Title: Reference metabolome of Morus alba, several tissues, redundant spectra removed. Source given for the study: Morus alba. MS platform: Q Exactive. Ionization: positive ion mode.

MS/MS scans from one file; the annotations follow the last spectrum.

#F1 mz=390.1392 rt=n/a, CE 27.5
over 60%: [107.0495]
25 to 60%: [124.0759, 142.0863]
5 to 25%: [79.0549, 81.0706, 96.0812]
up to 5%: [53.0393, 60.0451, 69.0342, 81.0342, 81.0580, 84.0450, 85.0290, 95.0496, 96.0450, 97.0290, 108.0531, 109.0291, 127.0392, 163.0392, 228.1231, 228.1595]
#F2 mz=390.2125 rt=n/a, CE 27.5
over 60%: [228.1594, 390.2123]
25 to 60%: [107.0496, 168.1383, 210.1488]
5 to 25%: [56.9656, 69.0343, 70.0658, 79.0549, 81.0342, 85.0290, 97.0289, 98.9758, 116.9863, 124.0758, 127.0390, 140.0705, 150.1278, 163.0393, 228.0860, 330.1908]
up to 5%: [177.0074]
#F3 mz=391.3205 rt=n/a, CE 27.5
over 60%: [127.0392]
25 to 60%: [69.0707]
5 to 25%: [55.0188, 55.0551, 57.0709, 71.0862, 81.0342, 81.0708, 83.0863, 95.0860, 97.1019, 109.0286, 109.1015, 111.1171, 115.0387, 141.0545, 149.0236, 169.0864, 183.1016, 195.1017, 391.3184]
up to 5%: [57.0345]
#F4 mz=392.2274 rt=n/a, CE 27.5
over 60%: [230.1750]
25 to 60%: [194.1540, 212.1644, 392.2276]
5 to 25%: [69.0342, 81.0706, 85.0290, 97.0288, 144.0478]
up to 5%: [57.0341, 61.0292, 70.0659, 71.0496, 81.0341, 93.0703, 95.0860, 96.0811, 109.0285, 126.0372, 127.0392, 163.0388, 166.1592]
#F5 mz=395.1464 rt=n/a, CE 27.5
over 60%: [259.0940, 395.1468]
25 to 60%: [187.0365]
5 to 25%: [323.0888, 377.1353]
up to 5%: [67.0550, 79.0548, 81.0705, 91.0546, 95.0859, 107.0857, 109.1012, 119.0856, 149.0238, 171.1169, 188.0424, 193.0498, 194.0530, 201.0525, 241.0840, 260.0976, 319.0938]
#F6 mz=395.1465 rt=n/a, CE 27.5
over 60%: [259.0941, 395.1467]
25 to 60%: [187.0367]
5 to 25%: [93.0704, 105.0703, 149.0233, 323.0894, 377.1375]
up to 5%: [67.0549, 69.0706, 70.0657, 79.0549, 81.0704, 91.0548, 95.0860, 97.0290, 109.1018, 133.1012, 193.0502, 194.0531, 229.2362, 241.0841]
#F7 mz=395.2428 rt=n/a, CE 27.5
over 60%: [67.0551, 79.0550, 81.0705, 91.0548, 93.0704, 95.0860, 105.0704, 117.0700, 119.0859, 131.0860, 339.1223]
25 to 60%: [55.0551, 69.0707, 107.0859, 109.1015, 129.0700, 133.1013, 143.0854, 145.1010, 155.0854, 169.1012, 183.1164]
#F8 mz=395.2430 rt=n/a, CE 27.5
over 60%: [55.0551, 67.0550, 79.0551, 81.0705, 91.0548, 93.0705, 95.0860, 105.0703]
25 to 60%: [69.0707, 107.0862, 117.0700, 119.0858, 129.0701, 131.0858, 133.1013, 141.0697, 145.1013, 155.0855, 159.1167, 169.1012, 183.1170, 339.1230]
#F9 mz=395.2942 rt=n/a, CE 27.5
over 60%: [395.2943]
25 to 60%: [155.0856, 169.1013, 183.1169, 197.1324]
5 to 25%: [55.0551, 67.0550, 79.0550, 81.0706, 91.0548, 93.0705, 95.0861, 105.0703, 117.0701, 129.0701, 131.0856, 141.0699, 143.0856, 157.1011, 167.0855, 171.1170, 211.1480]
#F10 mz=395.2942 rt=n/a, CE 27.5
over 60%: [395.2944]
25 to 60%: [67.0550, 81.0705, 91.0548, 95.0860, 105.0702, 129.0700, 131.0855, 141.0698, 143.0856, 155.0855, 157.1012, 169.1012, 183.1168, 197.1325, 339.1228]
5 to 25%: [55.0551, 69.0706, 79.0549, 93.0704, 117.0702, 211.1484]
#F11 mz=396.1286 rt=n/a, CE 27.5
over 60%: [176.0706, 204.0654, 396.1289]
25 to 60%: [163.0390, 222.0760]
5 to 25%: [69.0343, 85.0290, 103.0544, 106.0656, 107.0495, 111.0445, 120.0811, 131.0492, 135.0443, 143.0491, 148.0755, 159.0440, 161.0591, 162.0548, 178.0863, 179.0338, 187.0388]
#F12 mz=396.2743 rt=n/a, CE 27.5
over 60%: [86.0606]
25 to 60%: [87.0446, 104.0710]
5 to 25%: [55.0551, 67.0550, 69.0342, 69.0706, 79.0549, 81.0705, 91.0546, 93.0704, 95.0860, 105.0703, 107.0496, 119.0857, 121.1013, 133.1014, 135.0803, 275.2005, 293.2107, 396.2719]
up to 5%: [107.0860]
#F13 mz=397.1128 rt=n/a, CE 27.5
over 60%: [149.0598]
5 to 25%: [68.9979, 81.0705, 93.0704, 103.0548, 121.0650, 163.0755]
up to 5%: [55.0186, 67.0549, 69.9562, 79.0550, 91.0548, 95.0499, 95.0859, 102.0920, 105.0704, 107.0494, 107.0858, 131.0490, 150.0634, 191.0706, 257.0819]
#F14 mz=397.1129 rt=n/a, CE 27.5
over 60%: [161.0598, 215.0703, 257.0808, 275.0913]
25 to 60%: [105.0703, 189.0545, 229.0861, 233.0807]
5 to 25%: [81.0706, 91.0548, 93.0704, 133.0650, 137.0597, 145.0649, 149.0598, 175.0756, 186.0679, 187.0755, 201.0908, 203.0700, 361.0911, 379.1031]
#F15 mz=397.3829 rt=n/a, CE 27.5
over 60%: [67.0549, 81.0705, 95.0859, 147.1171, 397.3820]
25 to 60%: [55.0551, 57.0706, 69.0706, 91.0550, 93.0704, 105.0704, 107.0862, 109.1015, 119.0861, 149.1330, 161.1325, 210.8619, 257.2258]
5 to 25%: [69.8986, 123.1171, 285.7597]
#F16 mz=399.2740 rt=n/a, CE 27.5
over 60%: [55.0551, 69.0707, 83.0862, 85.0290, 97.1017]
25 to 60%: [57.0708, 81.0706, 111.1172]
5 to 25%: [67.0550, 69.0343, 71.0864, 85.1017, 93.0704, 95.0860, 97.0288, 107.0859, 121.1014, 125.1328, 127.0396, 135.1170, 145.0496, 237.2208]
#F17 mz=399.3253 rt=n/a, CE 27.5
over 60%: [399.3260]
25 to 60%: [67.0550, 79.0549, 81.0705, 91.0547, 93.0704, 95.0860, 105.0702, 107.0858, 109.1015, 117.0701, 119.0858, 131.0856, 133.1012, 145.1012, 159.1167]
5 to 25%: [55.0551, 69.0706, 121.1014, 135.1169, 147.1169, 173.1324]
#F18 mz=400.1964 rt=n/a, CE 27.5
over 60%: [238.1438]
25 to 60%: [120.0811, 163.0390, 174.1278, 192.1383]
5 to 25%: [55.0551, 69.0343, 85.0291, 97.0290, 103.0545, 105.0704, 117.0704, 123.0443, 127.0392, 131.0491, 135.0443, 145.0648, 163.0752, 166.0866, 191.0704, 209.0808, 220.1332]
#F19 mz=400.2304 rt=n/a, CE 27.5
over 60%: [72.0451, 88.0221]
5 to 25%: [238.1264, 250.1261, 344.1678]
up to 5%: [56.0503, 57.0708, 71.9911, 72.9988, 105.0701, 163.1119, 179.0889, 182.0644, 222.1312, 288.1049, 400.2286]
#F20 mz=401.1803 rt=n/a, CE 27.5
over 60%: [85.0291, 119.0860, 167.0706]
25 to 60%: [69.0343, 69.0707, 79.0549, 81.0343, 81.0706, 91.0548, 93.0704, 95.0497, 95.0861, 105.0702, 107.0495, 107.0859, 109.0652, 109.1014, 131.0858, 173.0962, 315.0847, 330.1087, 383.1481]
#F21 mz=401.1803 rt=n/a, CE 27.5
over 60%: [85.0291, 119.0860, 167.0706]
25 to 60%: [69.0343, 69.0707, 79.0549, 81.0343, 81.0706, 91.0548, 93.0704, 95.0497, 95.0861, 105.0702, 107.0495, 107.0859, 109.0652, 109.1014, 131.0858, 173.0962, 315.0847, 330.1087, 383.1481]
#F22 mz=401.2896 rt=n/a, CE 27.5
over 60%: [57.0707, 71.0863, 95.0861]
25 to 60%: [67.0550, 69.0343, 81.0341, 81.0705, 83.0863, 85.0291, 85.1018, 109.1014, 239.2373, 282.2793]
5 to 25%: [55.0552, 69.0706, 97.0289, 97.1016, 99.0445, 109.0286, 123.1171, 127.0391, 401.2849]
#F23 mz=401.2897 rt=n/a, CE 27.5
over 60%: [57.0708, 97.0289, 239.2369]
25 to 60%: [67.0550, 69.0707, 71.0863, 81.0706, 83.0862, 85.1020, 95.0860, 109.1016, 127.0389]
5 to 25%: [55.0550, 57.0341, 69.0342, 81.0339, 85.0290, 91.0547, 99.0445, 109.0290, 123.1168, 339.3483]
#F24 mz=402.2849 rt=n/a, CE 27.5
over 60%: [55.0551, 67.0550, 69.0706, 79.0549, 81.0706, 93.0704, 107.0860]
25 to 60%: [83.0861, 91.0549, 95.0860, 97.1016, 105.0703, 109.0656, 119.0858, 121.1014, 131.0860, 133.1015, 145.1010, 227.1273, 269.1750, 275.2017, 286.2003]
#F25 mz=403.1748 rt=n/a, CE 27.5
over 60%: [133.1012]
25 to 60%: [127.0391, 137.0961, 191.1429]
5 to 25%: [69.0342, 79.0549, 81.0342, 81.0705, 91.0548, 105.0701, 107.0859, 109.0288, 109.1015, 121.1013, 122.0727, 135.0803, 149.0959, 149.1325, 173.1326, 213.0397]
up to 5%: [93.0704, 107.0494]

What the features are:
F1 (390.1392): Ion formula C16H24NO10+; adduct and structure open.
Fragment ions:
79.0549 = C6H7+
81.0706 = C6H9+
85.0290 = C4H5O2+
107.0495 = C7H7O+
F2 (390.2125): Best ion formula, uncertain: C18H32NO8+.
Fragment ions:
69.0343 = C4H5O+
70.0658 = C4H8N+
79.0549 = C6H7+
81.0342 = C5H5O+
85.0290 = C4H5O2+
97.0289 = C5H5O2+
107.0496 = C7H7O+
124.0758 = C7H10NO+
127.0390 = C6H7O3+
140.0705 = C7H10NO2+
150.1278 = C10H16N+
163.0393 = C9H7O3+
168.1383 = C10H18NO+
210.1488 = C12H20NO2+
228.0860 = C10H14NO5+
228.1594 = C12H22NO3+
330.1908 = C16H28NO6+
390.2123 = C18H32NO8+ (precursor)
F3 (391.3205): Ion formula C25H43O3+; adduct and structure open.
Fragment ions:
55.0188 = C3H3O+
55.0551 = C4H7+
57.0345 = C3H5O+
57.0709 = C4H9+
69.0707 = C5H9+
71.0862 = C5H11+
81.0342 = C5H5O+
81.0708 = C6H9+
83.0863 = C6H11+
95.0860 = C7H11+
97.1019 = C7H13+
109.0286 = C6H5O2+
109.1015 = C8H13+
111.1171 = C8H15+
115.0387 = C5H7O3+
127.0392 = C6H7O3+
141.0545 = C7H9O3+
169.0864 = C9H13O3+
183.1016 = C10H15O3+
195.1017 = C11H15O3+
391.3184 = C25H43O3+ (precursor)
F4 (392.2274): Ion formula C18H34NO8+; adduct and structure open.
Fragment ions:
69.0342 = C4H5O+
81.0706 = C6H9+
85.0290 = C4H5O2+
95.0860 = C7H11+
96.0811 = C6H10N+
97.0288 = C5H5O2+
127.0392 = C6H7O3+
194.1540 = C12H20NO+
212.1644 = C12H22NO2+
230.1750 = C12H24NO3+
392.2276 = C18H34NO8+ (precursor)
F5 (395.1464): Ion C21H24NaO6+, likely [M+Na]+ of C21H24O6; structure open.
Fragment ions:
187.0365 = C9H8NaO3+
259.0940 = C13H16NaO4+
323.0888 = C17H16NaO5+
395.1468 = C21H24NaO6+ (precursor)
F6 (395.1465): Ion C21H24NaO6+, likely [M+Na]+ of C21H24O6; structure open.
Fragment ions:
69.0706 = C5H9+
79.0549 = C6H7+
91.0548 = C7H7+
93.0704 = C7H9+
95.0860 = C7H11+
105.0703 = C8H9+
133.1012 = C10H13+
149.0233 = C8H5O3+
187.0367 = C9H8NaO3+
259.0941 = C13H16NaO4+
323.0894 = C17H16NaO5+
377.1375 = C21H22NaO5+
395.1467 = C21H24NaO6+ (precursor)
F7 (395.2428): Ion formula C22H35O6+; adduct and structure open.
Fragment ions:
55.0551 = C4H7+
67.0551 = C5H7+
69.0707 = C5H9+
79.0550 = C6H7+
81.0705 = C6H9+
91.0548 = C7H7+
93.0704 = C7H9+
95.0860 = C7H11+
105.0704 = C8H9+
107.0859 = C8H11+
109.1015 = C8H13+
117.0700 = C9H9+
119.0859 = C9H11+
129.0700 = C10H9+
131.0860 = C10H11+
133.1013 = C10H13+
143.0854 = C11H11+
145.1010 = C11H13+
155.0854 = C12H11+
169.1012 = C13H13+
183.1164 = C14H15+
F8 (395.2430): Ion formula C22H35O6+; adduct and structure open.
Fragment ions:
55.0551 = C4H7+
67.0550 = C5H7+
69.0707 = C5H9+
79.0551 = C6H7+
81.0705 = C6H9+
91.0548 = C7H7+
93.0705 = C7H9+
95.0860 = C7H11+
105.0703 = C8H9+
107.0862 = C8H11+
117.0700 = C9H9+
119.0858 = C9H11+
129.0701 = C10H9+
131.0858 = C10H11+
133.1013 = C10H13+
141.0697 = C11H9+
145.1013 = C11H13+
155.0855 = C12H11+
159.1167 = C12H15+
169.1012 = C13H13+
183.1170 = C14H15+
F9 (395.2942): Ion formula C27H39O2+; adduct and structure open.
Fragment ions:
55.0551 = C4H7+
67.0550 = C5H7+
79.0550 = C6H7+
81.0706 = C6H9+
91.0548 = C7H7+
93.0705 = C7H9+
95.0861 = C7H11+
105.0703 = C8H9+
117.0701 = C9H9+
129.0701 = C10H9+
131.0856 = C10H11+
141.0699 = C11H9+
143.0856 = C11H11+
155.0856 = C12H11+
157.1011 = C12H13+
167.0855 = C13H11+
169.1013 = C13H13+
171.1170 = C13H15+
183.1169 = C14H15+
197.1324 = C15H17+
211.1480 = C16H19+
395.2943 = C27H39O2+ (precursor)
F10 (395.2942): Ion formula C27H39O2+; adduct and structure open.
Fragment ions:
55.0551 = C4H7+
67.0550 = C5H7+
69.0706 = C5H9+
79.0549 = C6H7+
81.0705 = C6H9+
91.0548 = C7H7+
93.0704 = C7H9+
95.0860 = C7H11+
105.0702 = C8H9+
117.0702 = C9H9+
129.0700 = C10H9+
131.0855 = C10H11+
141.0698 = C11H9+
143.0856 = C11H11+
155.0855 = C12H11+
157.1012 = C12H13+
169.1012 = C13H13+
183.1168 = C14H15+
197.1325 = C15H17+
211.1484 = C16H19+
395.2944 = C27H39O2+ (precursor)
F11 (396.1286): Ion formula C18H22NO9+; adduct and structure open. Class: Organooxygen compounds.
Fragment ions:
69.0343 = C4H5O+
85.0290 = C4H5O2+
103.0544 = C8H7+
106.0656 = C7H8N+
107.0495 = C7H7O+
111.0445 = C6H7O2+
120.0811 = C8H10N+
131.0492 = C9H7O+
135.0443 = C8H7O2+
143.0491 = C10H7O+
148.0755 = C9H10NO+
159.0440 = C10H7O2+
161.0591 = C10H9O2+
162.0548 = C9H8NO2+
163.0390 = C9H7O3+
176.0706 = C10H10NO2+
178.0863 = C10H12NO2+
179.0338 = C9H7O4+
187.0388 = C11H7O3+
204.0654 = C11H10NO3+
222.0760 = C11H12NO4+
396.1289 = C18H22NO9+ (precursor)
F12 (396.2743): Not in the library, but it fragments like FA 18:3 amide of gamma-aminobutyric acid offset by +31.9898 = +O2. 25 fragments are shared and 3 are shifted. That gives C22H37NO5 ([M+H]+). Treat the relationship as a lead only.
Fragment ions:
79.0549 = C6H7+
81.0705 = C6H9+
86.0606 = C4H8NO+
87.0446 = C4H7O2+
91.0546 = C7H7+
93.0704 = C7H9+
95.0860 = C7H11+
104.0710 = C4H10NO2+
105.0703 = C8H9+
107.0860 = C8H11+
119.0857 = C9H11+
121.1013 = C9H13+
133.1014 = C10H13+
135.0803 = C9H11O+
275.2005 = C18H27O2+
293.2107 = C18H29O3+
396.2719 = C22H38NO5+ (precursor)
F13 (397.1128): Ion formula C18H21O10+; adduct and structure open.
Fragment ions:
68.9979 = C3HO2+
81.0705 = C6H9+
91.0548 = C7H7+
93.0704 = C7H9+
103.0548 = C8H7+
121.0650 = C8H9O+
149.0598 = C9H9O2+
163.0755 = C10H11O2+
F14 (397.1129): Ion C18H21O10+, likely [M+H]+ of C18H20O10; structure open.
Fragment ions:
81.0706 = C6H9+
91.0548 = C7H7+
93.0704 = C7H9+
105.0703 = C8H9+
133.0650 = C9H9O+
137.0597 = C8H9O2+
145.0649 = C10H9O+
149.0598 = C9H9O2+
161.0598 = C10H9O2+
175.0756 = C11H11O2+
186.0679 = C12H10O2+•
187.0755 = C12H11O2+
189.0545 = C11H9O3+
201.0908 = C13H13O2+
203.0700 = C12H11O3+
215.0703 = C13H11O3+
229.0861 = C14H13O3+
233.0807 = C13H13O4+
257.0808 = C15H13O4+
275.0913 = C15H15O5+
379.1031 = C18H19O9+
F15 (397.3829): Ion formula C29H49+; adduct and structure open. Class: Steroids and steroid derivatives.
Fragment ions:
55.0551 = C4H7+
57.0706 = C4H9+
67.0549 = C5H7+
69.0706 = C5H9+
81.0705 = C6H9+
91.0550 = C7H7+
93.0704 = C7H9+
95.0859 = C7H11+
105.0704 = C8H9+
107.0862 = C8H11+
109.1015 = C8H13+
119.0861 = C9H11+
123.1171 = C9H15+
147.1171 = C11H15+
149.1330 = C11H17+
161.1325 = C12H17+
257.2258 = C19H29+
397.3820 = C29H49+ (precursor)
F16 (399.2740): Ion formula C22H39O6+; adduct and structure open.
Fragment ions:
55.0551 = C4H7+
57.0708 = C4H9+
67.0550 = C5H7+
69.0343 = C4H5O+
69.0707 = C5H9+
71.0864 = C5H11+
81.0706 = C6H9+
83.0862 = C6H11+
85.0290 = C4H5O2+
85.1017 = C6H13+
93.0704 = C7H9+
95.0860 = C7H11+
97.0288 = C5H5O2+
97.1017 = C7H13+
107.0859 = C8H11+
111.1172 = C8H15+
121.1014 = C9H13+
125.1328 = C9H17+
127.0396 = C6H7O3+
135.1170 = C10H15+
145.0496 = C6H9O4+
237.2208 = C16H29O+
F17 (399.3253): Ion formula C27H43O2+; adduct and structure open.
Fragment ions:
55.0551 = C4H7+
67.0550 = C5H7+
69.0706 = C5H9+
79.0549 = C6H7+
81.0705 = C6H9+
91.0547 = C7H7+
93.0704 = C7H9+
95.0860 = C7H11+
105.0702 = C8H9+
107.0858 = C8H11+
109.1015 = C8H13+
117.0701 = C9H9+
119.0858 = C9H11+
121.1014 = C9H13+
131.0856 = C10H11+
133.1012 = C10H13+
135.1169 = C10H15+
145.1012 = C11H13+
147.1169 = C11H15+
159.1167 = C12H15+
173.1324 = C13H17+
399.3260 = C27H43O2+ (precursor)
Candidates, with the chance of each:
3-hydroxy-5-cholestenoic acid, CC(CCCC(C)C1CCC2C3CC=C4CC(O)CCC4(C)C3CCC12C)C(=O)O as [M+H-H2O]+ 0.12
CC1CCC(C(C)C2CCC3C4CCC5C=CCCC5(C)C4CCC23C)OC1=O as [M+H]+ (in silico) 0.10
something else 0.78
F18 (400.1964): Ion C19H30NO8+, likely [M+H]+ of C19H29NO8; structure open.
Fragment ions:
55.0551 = C4H7+
69.0343 = C4H5O+
85.0291 = C4H5O2+
97.0290 = C5H5O2+
103.0545 = C8H7+
105.0704 = C8H9+
117.0704 = C9H9+
120.0811 = C8H10N+
123.0443 = C7H7O2+
127.0392 = C6H7O3+
131.0491 = C9H7O+
135.0443 = C8H7O2+
145.0648 = C10H9O+
163.0390 = C9H7O3+
163.0752 = C10H11O2+
166.0866 = C9H12NO2+
174.1278 = C12H16N+
191.0704 = C11H11O3+
192.1383 = C12H18NO+
209.0808 = C11H13O4+
220.1332 = C13H18NO2+
238.1438 = C13H20NO3+
F19 (400.2304): No annotation.
F20 (401.1803): Ion C19H29O9+, likely [M+H]+ of C19H28O9; structure open.
Fragment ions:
69.0343 = C4H5O+
69.0707 = C5H9+
79.0549 = C6H7+
81.0343 = C5H5O+
81.0706 = C6H9+
85.0291 = C4H5O2+
91.0548 = C7H7+
93.0704 = C7H9+
95.0497 = C6H7O+
95.0861 = C7H11+
105.0702 = C8H9+
107.0495 = C7H7O+
107.0859 = C8H11+
109.0652 = C7H9O+
109.1014 = C8H13+
119.0860 = C9H11+
131.0858 = C10H11+
167.0706 = C9H11O3+
173.0962 = C12H13O+
F21 (401.1803): Ion C19H29O9+, likely [M+H]+ of C19H28O9; structure open.
Fragment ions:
69.0343 = C4H5O+
69.0707 = C5H9+
79.0549 = C6H7+
81.0343 = C5H5O+
81.0706 = C6H9+
85.0291 = C4H5O2+
91.0548 = C7H7+
93.0704 = C7H9+
95.0497 = C6H7O+
95.0861 = C7H11+
105.0702 = C8H9+
107.0495 = C7H7O+
107.0859 = C8H11+
109.0652 = C7H9O+
109.1014 = C8H13+
119.0860 = C9H11+
131.0858 = C10H11+
167.0706 = C9H11O3+
173.0962 = C12H13O+
F22 (401.2896): Ion formula C22H41O6+; adduct and structure open.
Fragment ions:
55.0552 = C4H7+
57.0707 = C4H9+
67.0550 = C5H7+
69.0343 = C4H5O+
69.0706 = C5H9+
71.0863 = C5H11+
81.0341 = C5H5O+
81.0705 = C6H9+
83.0863 = C6H11+
85.0291 = C4H5O2+
85.1018 = C6H13+
95.0861 = C7H11+
97.0289 = C5H5O2+
97.1016 = C7H13+
99.0445 = C5H7O2+
109.0286 = C6H5O2+
109.1014 = C8H13+
123.1171 = C9H15+
127.0391 = C6H7O3+
239.2373 = C16H31O+
F23 (401.2897): Ion formula C22H41O6+; adduct and structure open.
Fragment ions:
55.0550 = C4H7+
57.0341 = C3H5O+
57.0708 = C4H9+
67.0550 = C5H7+
69.0342 = C4H5O+
69.0707 = C5H9+
71.0863 = C5H11+
81.0339 = C5H5O+
81.0706 = C6H9+
83.0862 = C6H11+
85.0290 = C4H5O2+
85.1020 = C6H13+
91.0547 = C7H7+
95.0860 = C7H11+
97.0289 = C5H5O2+
99.0445 = C5H7O2+
109.0290 = C6H5O2+
109.1016 = C8H13+
123.1168 = C9H15+
127.0389 = C6H7O3+
239.2369 = C16H31O+
F24 (402.2849): Ion C21H40NO6+, likely [M+NH4]+ of C21H36O6; structure open.
Fragment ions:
55.0551 = C4H7+
67.0550 = C5H7+
69.0706 = C5H9+
79.0549 = C6H7+
81.0706 = C6H9+
83.0861 = C6H11+
91.0549 = C7H7+
93.0704 = C7H9+
95.0860 = C7H11+
97.1016 = C7H13+
105.0703 = C8H9+
107.0860 = C8H11+
109.0656 = C7H9O+
119.0858 = C9H11+
121.1014 = C9H13+
131.0860 = C10H11+
133.1015 = C10H13+
145.1010 = C11H13+
227.1273 = C12H19O4+
269.1750 = C15H25O4+
275.2017 = C18H27O2+
F25 (403.1748): Ion C22H27O7+, likely [M+H]+ of C22H26O7; structure open.
Fragment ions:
69.0342 = C4H5O+
79.0549 = C6H7+
81.0342 = C5H5O+
81.0705 = C6H9+
91.0548 = C7H7+
93.0704 = C7H9+
105.0701 = C8H9+
107.0494 = C7H7O+
107.0859 = C8H11+
109.0288 = C6H5O2+
109.1015 = C8H13+
121.1013 = C9H13+
127.0391 = C6H7O3+
133.1012 = C10H13+
135.0803 = C9H11O+
137.0961 = C9H13O+
149.0959 = C10H13O+
149.1325 = C11H17+
173.1326 = C13H17+
191.1429 = C13H19O+
213.0397 = C9H9O6+
